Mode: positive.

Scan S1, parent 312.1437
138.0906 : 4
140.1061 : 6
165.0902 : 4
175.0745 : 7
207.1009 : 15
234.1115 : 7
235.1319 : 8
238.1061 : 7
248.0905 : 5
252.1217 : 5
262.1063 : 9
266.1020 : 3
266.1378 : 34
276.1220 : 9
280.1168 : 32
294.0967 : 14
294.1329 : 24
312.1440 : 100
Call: Ion C15H22NO6+, likely [M+H]+ of C15H21NO6; structure open. Eluted at 3.1 min.
Annotated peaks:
138.0906 C8H12NO+ (loss of C7H10O5)
140.1061 C8H14NO+ (loss of C7H8O5)
165.0902 C10H13O2+ (loss of C5H9NO4)
175.0745 C11H11O2+ (loss of C4H11NO4)
207.1009 C12H15O3+ (loss of C3H7NO3)
234.1115 C13H16NO3+ (loss of C2H6O3)
235.1319 C14H19O3+ (loss of CH3NO3)
238.1061 C12H16NO4+ (loss of C3H6O2)
248.0905 C13H14NO4+ (loss of C2H8O2)
252.1217 C13H18NO4+ (loss of C2H4O2)
262.1063 C14H16NO4+ (loss of CH6O2)
266.1020 C13H16NO5+ (loss of C2H6O)
266.1378 C14H20NO4+ (loss of CH2O2)
276.1220 C15H18NO4+ (loss of 2 H2O)
280.1168 C14H18NO5+ (loss of CH4O)
294.1329 C15H20NO5+ (loss of H2O)
312.1440 C15H22NO6+ (precursor)
Candidates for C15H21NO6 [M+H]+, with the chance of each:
0.21 Domoic acid, CC(=CC=CC(C)C(=O)O)C1CNC(C(=O)O)C1CC(=O)O
0.79 not listed

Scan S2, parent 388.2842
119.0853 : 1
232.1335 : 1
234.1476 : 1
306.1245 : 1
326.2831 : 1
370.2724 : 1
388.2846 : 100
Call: The ion is C24H38NO3+. Eluted at 4.6 min.
Annotated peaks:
119.0853 C9H11+
234.1476 C14H20NO2+ (loss of C10H18O)
326.2831 C23H36N+ (loss of CH2O3)
370.2724 C24H36NO2+ (loss of H2O)
388.2846 C24H38NO3+ (precursor)

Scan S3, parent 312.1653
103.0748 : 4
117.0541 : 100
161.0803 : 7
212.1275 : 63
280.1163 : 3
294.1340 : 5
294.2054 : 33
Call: The ion is C12H26NO8+. Class: Carboxylic acids and derivatives. Eluted at 4.0 min.
Annotated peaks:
103.0748 C5H11O2+
117.0541 C5H9O3+ (loss of C7H17NO5)
161.0803 C7H13O4+ (loss of C5H13NO4)
212.1275 C11H18NO3+ (loss of CH8O5)

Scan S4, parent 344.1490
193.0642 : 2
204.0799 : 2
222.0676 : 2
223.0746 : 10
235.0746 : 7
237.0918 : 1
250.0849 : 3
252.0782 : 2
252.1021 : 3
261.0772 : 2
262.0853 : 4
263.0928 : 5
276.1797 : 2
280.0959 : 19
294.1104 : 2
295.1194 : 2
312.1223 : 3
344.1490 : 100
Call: Ion C19H22NO5+, likely [M+H]+ of C19H21NO5; structure open. Eluted at 4.3 min.
Annotated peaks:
193.0642 C14H9O+ (loss of C5H13NO4)
222.0676 C15H10O2+•
223.0746 C15H11O2+ (loss of C4H11NO3)
235.0746 C16H11O2+ (loss of C3H11NO3)
250.0849 C16H12NO2+ (loss of C3H10O3)
262.0853 C17H12NO2+ (loss of C2H10O3)
263.0928 C17H13NO2+•
280.0959 C17H14NO3+ (loss of C2H8O2)
294.1104 C18H16NO3+ (loss of CH6O2)
295.1194 C18H17NO3+•
312.1223 C18H18NO4+ (loss of CH4O)
344.1490 C19H22NO5+ (precursor)

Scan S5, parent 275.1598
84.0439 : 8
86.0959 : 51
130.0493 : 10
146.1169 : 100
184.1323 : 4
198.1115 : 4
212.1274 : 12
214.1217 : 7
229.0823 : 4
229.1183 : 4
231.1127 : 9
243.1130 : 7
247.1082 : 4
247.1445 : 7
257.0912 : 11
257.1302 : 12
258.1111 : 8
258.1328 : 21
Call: Ion C12H23N2O5+, likely [M+H]+ of C12H22N2O5; structure open. Class: Carboxylic acids and derivatives. Eluted at 3.3 min.
Annotated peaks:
84.0439 C4H6NO+ (loss of C8H17NO4)
86.0959 C5H12N+ (loss of C7H11NO5)
130.0493 C5H8NO3+ (loss of C7H15NO2)
146.1169 C7H16NO2+ (loss of C5H7NO3)
198.1115 C10H16NO3+ (loss of C2H7NO2)
212.1274 C11H18NO3+ (loss of CH5NO2)
258.1328 C12H20NO5+ (loss of NH3)
Candidates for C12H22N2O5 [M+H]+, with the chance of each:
0.23 COC(=O)C(CC(C)C)NC(=O)CCC(N)C(=O)O (in silico)
0.77 not listed

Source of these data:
Source given for the study: environmental samples
MS platform: LTQ Orbitrap Elite
Material: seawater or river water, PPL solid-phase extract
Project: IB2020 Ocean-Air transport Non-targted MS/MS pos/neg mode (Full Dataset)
